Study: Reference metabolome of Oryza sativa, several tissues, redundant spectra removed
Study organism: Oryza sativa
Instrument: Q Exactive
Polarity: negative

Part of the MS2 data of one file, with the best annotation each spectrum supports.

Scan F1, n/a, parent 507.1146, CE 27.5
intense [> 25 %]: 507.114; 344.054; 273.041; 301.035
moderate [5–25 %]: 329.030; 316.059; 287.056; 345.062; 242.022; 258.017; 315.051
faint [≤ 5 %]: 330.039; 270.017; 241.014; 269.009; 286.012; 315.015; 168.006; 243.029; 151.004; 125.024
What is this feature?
Ion C23H23O13-, likely [M-H]- of C23H24O13; structure open. Likely class: Flavonoids. Confidence 0.99.
Candidates for C23H24O13 [M-H]-, with the chance of each: 0.10 Syringetin-3-O-glucoside, COc1cc(-c2oc3cc(O)cc(O)c3c(=O)c2OC2OC(CO)C(O)C(O)C2O)cc(OC)c1O; 0.90 none of these
Annotated peaks: 507.114 = precursor; 345.062 = C17H13O8-; 344.054 = C17H12O8-•; 329.030 = C16H9O8-; 316.059 = C16H12O7-•; 315.051 = C16H11O7-; 301.035 = C15H9O7-; 287.056 = C15H11O6-; 273.041 = C14H9O6-

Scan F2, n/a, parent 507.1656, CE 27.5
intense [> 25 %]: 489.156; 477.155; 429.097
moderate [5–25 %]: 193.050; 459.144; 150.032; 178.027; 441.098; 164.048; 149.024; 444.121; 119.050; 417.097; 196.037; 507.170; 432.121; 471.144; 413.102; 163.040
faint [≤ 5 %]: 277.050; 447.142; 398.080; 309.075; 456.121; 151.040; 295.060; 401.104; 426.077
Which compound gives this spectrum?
Tentative composition C28H27O9-. Confidence 0.77.
Annotated peaks: 507.170 = precursor; 489.156 = C28H25O8- loss of H2O; 477.155 = C27H25O8- loss of CH2O; 471.144 = C28H23O7- loss of 2 H2O; 459.144 = C27H23O7- loss of CH4O2; 444.121 = C26H20O7-•; 441.098 = C26H17O7- loss of C2H10O2; 429.097 = C25H17O7- loss of C3H10O2; 417.097 = C24H17O7- loss of C4H10O2; 413.102 = C25H17O6- loss of C3H10O3; 277.050 = C17H9O4-; 196.037 = C9H8O5-•; 193.050 = C10H9O4-; 178.027 = C9H6O4-•; 164.048 = C9H8O3-•; 163.040 = C9H7O3-; 150.032 = C8H6O3-•; 149.024 = C8H5O3-; 119.050 = C8H7O-

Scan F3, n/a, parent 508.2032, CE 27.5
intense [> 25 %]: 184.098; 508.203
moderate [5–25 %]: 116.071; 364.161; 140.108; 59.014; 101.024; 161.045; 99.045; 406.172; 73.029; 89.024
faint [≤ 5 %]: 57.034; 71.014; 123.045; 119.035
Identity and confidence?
Formula only (level 4): ion C21H34NO13-; adduct uncertain.
Annotated peaks: 508.203 = precursor; 406.172 = C17H28NO10-; 364.161 = C15H26NO9-; 184.098 = C9H14NO3-; 161.045 = C6H9O5-; 140.108 = C8H14NO-; 116.071 = C5H10NO2-; 101.024 = C4H5O3-; 99.045 = C5H7O2-; 89.024 = C3H5O3-; 73.029 = C3H5O2-; 59.014 = C2H3O2-

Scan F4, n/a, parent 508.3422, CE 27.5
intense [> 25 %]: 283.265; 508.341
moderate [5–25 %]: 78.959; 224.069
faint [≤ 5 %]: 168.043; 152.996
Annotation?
Ion C25H51NO7P-, likely [M-H]- of C25H52NO7P; structure open. Likely class: Glycerophospholipids. Confidence 0.99.
Candidates for C25H52NO7P [M-H]-, with the chance of each: 0.47 CCCCCCCCCCCCCCCCCC(=O)OCC(O)COP(=O)(O)OCCN(C)C; 0.53 none of these
Annotated peaks: 508.341 = precursor; 283.265 = C18H35O2-; 224.069 = C7H15NO5P-; 78.959 = O3P-

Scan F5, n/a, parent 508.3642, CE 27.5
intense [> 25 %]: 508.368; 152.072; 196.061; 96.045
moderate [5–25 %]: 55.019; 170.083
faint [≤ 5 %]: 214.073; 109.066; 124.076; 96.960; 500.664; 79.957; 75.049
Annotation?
Unknown.

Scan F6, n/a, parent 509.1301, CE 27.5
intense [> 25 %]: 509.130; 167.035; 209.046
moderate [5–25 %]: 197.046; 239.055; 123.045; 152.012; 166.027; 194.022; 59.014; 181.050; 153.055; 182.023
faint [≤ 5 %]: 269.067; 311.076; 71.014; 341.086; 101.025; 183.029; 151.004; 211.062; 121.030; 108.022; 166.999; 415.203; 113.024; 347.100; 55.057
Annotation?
Ion C23H25O13-, likely [M-H]- of C23H26O13; structure open. Likely class: Tannins. Confidence 1.00.
Candidates for C23H26O13 [M-H]-, with the chance of each: 0.10 COc1cc(C(=O)OC2OC(COC(=O)c3cc(OC)c(O)c(OC)c3)C(O)C(O)C2O)ccc1O (in silico); 0.10 COc1cc(C(=O)O)ccc1OC1OC(COC(=O)c2cc(OC)c(O)c(OC)c2)C(O)C(O)C1O; 0.09 COc1cc(C(=O)OCC2OC(OC(=O)c3cc(OC)c(O)c(OC)c3)C(O)C(O)C2O)ccc1O (in silico); 0.71 none of these
Annotated peaks: 509.130 = precursor; 269.067 = C12H13O7-; 211.062 = C10H11O5-; 209.046 = C10H9O5-; 197.046 = C9H9O5-; 194.022 = C9H6O5-•; 183.029 = C8H7O5-; 182.023 = C8H6O5-•; 181.050 = C9H9O4-; 167.035 = C8H7O4-; 166.027 = C8H6O4-•; 153.055 = C8H9O3-; 152.012 = C7H4O4-•; 123.045 = C7H7O2-; 101.025 = C4H5O3-; 71.014 = C3H3O2-; 59.014 = C2H3O2-

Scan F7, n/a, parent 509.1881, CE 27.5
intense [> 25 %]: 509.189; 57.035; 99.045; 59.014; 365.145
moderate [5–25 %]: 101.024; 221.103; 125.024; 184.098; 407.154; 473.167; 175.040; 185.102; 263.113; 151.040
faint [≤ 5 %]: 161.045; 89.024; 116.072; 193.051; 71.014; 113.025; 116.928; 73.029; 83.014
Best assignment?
Ion C21H33O14-, likely [M-H]- of C21H34O14; structure open. Confidence 0.92.
Annotated peaks: 509.189 = precursor; 473.167 = C21H29O12- loss of 2 H2O; 407.154 = C17H27O11-; 365.145 = C15H25O10-; 263.113 = C11H19O7-; 221.103 = C9H17O6-; 193.051 = C10H9O4-; 175.040 = C10H7O3-; 161.045 = C6H9O5-; 151.040 = C8H7O3-; 125.024 = C6H5O3-; 113.025 = C5H5O3-; 101.024 = C4H5O3-; 99.045 = C5H7O2-; 89.024 = C3H5O3-; 71.014 = C3H3O2-; 59.014 = C2H3O2-; 57.035 = C3H5O-

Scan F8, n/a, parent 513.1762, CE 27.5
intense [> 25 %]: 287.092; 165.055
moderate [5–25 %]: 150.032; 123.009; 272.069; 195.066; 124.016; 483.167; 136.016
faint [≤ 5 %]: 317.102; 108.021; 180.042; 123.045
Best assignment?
Tentative composition C27H29O10-. Confidence 0.55.
Annotated peaks: 483.167 = C26H27O9- loss of CH2O; 317.102 = C17H17O6-; 287.092 = C16H15O5-; 272.069 = C15H12O5-•; 195.066 = C10H11O4-; 165.055 = C9H9O3-; 150.032 = C8H6O3-•; 124.016 = C6H4O3-•

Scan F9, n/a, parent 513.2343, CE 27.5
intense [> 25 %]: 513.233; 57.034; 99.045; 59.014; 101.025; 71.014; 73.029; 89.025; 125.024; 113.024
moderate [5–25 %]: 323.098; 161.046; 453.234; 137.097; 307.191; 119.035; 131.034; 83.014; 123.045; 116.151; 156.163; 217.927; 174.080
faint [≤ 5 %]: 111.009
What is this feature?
Ion C25H37O11-, likely [M-H]- of C25H38O11; structure open. Confidence 0.98.
Candidates for C25H38O11 [M-H]-, with the chance of each: 0.06 CC1=CC(=O)CC(C)(C)C1C=CC(C)OC1OC(COC(=O)CC(C)(O)CC(=O)O)C(O)C(O)C1O (in silico); 0.05 CC1=CC(=O)CC(C)(C)C1C=CC(C)OC1OC(CO)C(O)C(OC(=O)CC(C)(O)CC(=O)O)C1O (in silico); 0.89 none of these
Annotated peaks: 513.233 = precursor; 323.098 = C12H19O10-; 307.191 = C18H27O4-; 161.046 = C6H9O5-; 137.097 = C9H13O-; 131.034 = C5H7O4-; 125.024 = C6H5O3-; 123.045 = C7H7O2-; 119.035 = C4H7O4-; 113.024 = C5H5O3-; 111.009 = C5H3O3-; 101.025 = C4H5O3-; 99.045 = C5H7O2-; 89.025 = C3H5O3-; 83.014 = C4H3O2-; 73.029 = C3H5O2-; 71.014 = C3H3O2-; 59.014 = C2H3O2-; 57.034 = C3H5O-

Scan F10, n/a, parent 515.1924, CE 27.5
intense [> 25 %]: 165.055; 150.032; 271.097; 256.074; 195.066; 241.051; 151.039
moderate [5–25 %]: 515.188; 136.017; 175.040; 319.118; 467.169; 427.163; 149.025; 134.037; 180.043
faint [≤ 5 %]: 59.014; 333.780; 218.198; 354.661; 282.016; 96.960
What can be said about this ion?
Ion C27H31O10-, likely [M-H]- of C27H32O10; structure open. Confidence 0.97.
Candidates for C27H32O10 [M-H]-, with the chance of each: 0.43 COc1cc(C(O)C(CO)Oc2ccc(C(O)C(CO)c3ccc(O)c(OC)c3)cc2OC)ccc1O; 0.04 COc1cc(C(O)C(CO)Oc2ccc(C(O)C(CO)Oc3ccccc3OC)cc2OC)ccc1O; 0.53 none of these
Annotated peaks: 515.188 = precursor; 427.163 = C20H27O10- loss of C7H4; 319.118 = C17H19O6-; 271.097 = C16H15O4-; 256.074 = C15H12O4-•; 241.051 = C14H9O4-; 195.066 = C10H11O4-; 175.040 = C10H7O3-; 165.055 = C9H9O3-; 151.039 = C8H7O3-; 150.032 = C8H6O3-•; 149.025 = C8H5O3-; 136.017 = C7H4O3-•; 59.014 = C2H3O2-

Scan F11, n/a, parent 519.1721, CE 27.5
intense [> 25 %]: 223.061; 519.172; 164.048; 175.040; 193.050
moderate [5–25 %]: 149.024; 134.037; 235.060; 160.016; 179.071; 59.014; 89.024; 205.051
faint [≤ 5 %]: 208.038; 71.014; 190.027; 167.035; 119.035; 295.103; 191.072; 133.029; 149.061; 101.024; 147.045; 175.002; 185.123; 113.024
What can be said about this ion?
Composition C22H31O14-; not identified further. Confidence 0.99.
Annotated peaks: 519.172 = precursor; 223.061 = C11H11O5-; 205.051 = C11H9O4-; 193.050 = C10H9O4-; 179.071 = C10H11O3-; 175.040 = C10H7O3-; 164.048 = C9H8O3-•; 149.024 = C8H5O3-; 134.037 = C8H6O2-•; 89.024 = C3H5O3-; 71.014 = C3H3O2-; 59.014 = C2H3O2-

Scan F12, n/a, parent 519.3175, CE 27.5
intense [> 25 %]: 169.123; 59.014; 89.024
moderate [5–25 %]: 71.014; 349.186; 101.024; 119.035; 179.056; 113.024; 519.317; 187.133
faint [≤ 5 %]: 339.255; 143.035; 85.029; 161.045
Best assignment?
Composition C26H47O10-; not identified further. Likely class: Fatty Acyls. Confidence 1.00.
Annotated peaks: 519.317 = precursor; 349.186 = C16H29O8-; 339.255 = C20H35O4-; 187.133 = C10H19O3-; 179.056 = C6H11O6-; 169.123 = C10H17O2-; 119.035 = C4H7O4-; 113.024 = C5H5O3-; 101.024 = C4H5O3-; 89.024 = C3H5O3-; 71.014 = C3H3O2-; 59.014 = C2H3O2-

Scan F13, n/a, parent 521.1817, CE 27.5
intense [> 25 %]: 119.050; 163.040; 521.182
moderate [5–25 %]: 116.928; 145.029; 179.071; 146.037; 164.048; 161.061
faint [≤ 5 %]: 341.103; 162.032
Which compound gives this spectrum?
Ion C29H29O9-, likely [M-H]- of C29H30O9; structure open. Confidence 0.99.
Candidates for C29H30O9 [M-H]-, with the chance of each: 0.07 COc1cc(C(OC(=O)C=Cc2ccc(O)cc2)C(CO)Oc2ccc(C=CCO)cc2OC)ccc1O (in silico); 0.05 COc1cc(C(O)C(COC(=O)C=Cc2ccc(O)cc2)Oc2ccc(C=CCO)cc2OC)ccc1O (in silico); 0.88 none of these
Annotated peaks: 521.182 = precursor; 179.071 = C10H11O3-; 163.040 = C9H7O3-; 161.061 = C10H9O2-; 145.029 = C9H5O2-; 119.050 = C8H7O-

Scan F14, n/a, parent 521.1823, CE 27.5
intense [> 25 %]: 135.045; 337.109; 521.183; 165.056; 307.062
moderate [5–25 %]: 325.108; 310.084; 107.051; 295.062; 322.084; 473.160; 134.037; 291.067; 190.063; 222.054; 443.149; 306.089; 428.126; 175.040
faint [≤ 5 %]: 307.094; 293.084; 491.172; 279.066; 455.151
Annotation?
Ion C29H29O9-, likely [M-H]- of C29H30O9; structure open. Confidence 0.96.
Annotated peaks: 521.183 = precursor; 473.160 = C28H25O7- loss of CH4O2; 443.149 = C27H23O6- loss of C2H6O3; 337.109 = C20H17O5-; 325.108 = C19H17O5-; 322.084 = C19H14O5-•; 310.084 = C18H14O5-•; 307.062 = C18H11O5-; 295.062 = C17H11O5-; 291.067 = C18H11O4-; 175.040 = C10H7O3-; 165.056 = C9H9O3-; 135.045 = C8H7O2-; 107.051 = C7H7O-

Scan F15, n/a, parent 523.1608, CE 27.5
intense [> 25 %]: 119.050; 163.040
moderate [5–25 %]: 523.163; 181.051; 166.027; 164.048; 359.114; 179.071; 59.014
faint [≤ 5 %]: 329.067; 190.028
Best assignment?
Ion C28H27O10-, likely [M-H]- of C28H28O10; structure open. Confidence 0.94.
Annotated peaks: 523.163 = precursor; 359.114 = C19H19O7-; 181.051 = C9H9O4-; 179.071 = C10H11O3-; 166.027 = C8H6O4-•; 164.048 = C9H8O3-•; 163.040 = C9H7O3-; 119.050 = C8H7O-; 59.014 = C2H3O2-

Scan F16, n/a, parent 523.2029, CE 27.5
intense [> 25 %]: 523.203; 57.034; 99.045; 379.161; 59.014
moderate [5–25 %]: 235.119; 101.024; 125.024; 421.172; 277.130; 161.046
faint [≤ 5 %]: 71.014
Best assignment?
Composition C22H35O14-; not identified further. Confidence 1.00.
Annotated peaks: 523.203 = precursor; 421.172 = C18H29O11-; 379.161 = C16H27O10-; 277.130 = C12H21O7-; 235.119 = C10H19O6-; 161.046 = C6H9O5-; 125.024 = C6H5O3-; 101.024 = C4H5O3-; 99.045 = C5H7O2-; 59.014 = C2H3O2-; 57.034 = C3H5O-

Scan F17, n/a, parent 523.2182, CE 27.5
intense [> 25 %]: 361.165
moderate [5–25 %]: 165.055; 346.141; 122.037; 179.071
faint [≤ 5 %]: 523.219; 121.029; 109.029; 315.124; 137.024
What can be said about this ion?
Ion C26H35O11-, likely [M-H]- of C26H36O11; structure open. Likely class: Lignan glycosides. Confidence 0.99.
Candidates for C26H36O11 [M-H]-, with the chance of each: 0.24 COc1cc(CC(CO)C(CO)Cc2ccc(OC3OC(CO)C(O)C(O)C3O)c(OC)c2)ccc1O; 0.05 Secoisolariciresinol monoglucoside, COc1cc(CC(CO)C(COC2OC(CO)C(O)C(O)C2O)Cc2ccc(O)c(OC)c2)ccc1O; 0.71 none of these
Annotated peaks: 523.219 = precursor; 361.165 = C20H25O6-; 346.141 = C19H22O6-•; 179.071 = C10H11O3-; 165.055 = C9H9O3-

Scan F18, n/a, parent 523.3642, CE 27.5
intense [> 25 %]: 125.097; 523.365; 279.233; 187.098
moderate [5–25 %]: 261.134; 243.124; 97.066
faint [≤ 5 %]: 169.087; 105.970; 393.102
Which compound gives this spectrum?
Composition C30H51O7-; not identified further. Likely class: Glycerolipids. Confidence 0.99.
Annotated peaks: 523.365 = precursor; 279.233 = C18H31O2-; 261.134 = C12H21O6-; 243.124 = C12H19O5-; 187.098 = C9H15O4-; 125.097 = C8H13O-; 97.066 = C6H9O-

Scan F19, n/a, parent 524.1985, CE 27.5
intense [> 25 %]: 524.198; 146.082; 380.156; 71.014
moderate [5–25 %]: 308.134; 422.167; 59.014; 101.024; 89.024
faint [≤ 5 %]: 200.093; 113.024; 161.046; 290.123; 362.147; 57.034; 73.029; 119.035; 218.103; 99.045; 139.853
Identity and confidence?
Composition C21H34NO14-; not identified further. Confidence 0.98.
Annotated peaks: 524.198 = precursor; 422.167 = C17H28NO11-; 380.156 = C15H26NO10-; 308.134 = C12H22NO8-; 200.093 = C9H14NO4-; 146.082 = C6H12NO3-; 101.024 = C4H5O3-; 89.024 = C3H5O3-; 71.014 = C3H3O2-; 59.014 = C2H3O2-

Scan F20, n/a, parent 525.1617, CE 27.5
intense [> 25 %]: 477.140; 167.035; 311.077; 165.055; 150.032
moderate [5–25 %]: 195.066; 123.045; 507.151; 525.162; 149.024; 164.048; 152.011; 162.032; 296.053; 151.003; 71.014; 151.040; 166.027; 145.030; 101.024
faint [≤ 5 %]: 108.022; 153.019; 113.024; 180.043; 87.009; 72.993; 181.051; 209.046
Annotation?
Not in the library, but it fragments like 3-methoxy-4-[2-methoxy-4-(1,2,3-trihydroxypropyl)phenoxy]benzoic acid (COc1cc(C(=O)O)ccc1Oc1ccc(C(O)C(O)CO)cc1OC) offset by +162.0528 = +C6H10O5. Formula C24H30O13, [M-H]-. Treat the relationship as a lead only.
Annotated peaks: 525.162 = precursor; 477.140 = C23H25O11- loss of CH4O2; 311.077 = C14H15O8-; 195.066 = C10H11O4-; 181.051 = C9H9O4-; 167.035 = C8H7O4-; 165.055 = C9H9O3-; 164.048 = C9H8O3-•; 152.011 = C7H4O4-•; 151.040 = C8H7O3-; 150.032 = C8H6O3-•; 149.024 = C8H5O3-; 123.045 = C7H7O2-

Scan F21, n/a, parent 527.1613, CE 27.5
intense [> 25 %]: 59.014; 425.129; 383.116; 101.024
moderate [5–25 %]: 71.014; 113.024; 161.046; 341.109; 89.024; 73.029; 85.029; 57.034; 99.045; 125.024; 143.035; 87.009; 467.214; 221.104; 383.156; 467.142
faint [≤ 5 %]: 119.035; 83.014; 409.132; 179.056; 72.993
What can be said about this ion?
Composition C20H31O16-; not identified further. Confidence 0.99.
Annotated peaks: 467.142 = C18H27O14- loss of C2H4O2; 425.129 = C16H25O13-; 383.156 = C15H27O11-; 341.109 = C12H21O11-; 221.104 = C9H17O6-; 161.046 = C6H9O5-; 143.035 = C6H7O4-; 125.024 = C6H5O3-; 113.024 = C5H5O3-; 101.024 = C4H5O3-; 99.045 = C5H7O2-; 89.024 = C3H5O3-; 87.009 = C3H3O3-; 85.029 = C4H5O2-; 73.029 = C3H5O2-; 71.014 = C3H3O2-; 59.014 = C2H3O2-; 57.034 = C3H5O-

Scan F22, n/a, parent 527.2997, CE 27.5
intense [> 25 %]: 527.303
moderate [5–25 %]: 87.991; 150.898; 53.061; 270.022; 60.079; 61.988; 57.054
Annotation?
Unassigned.
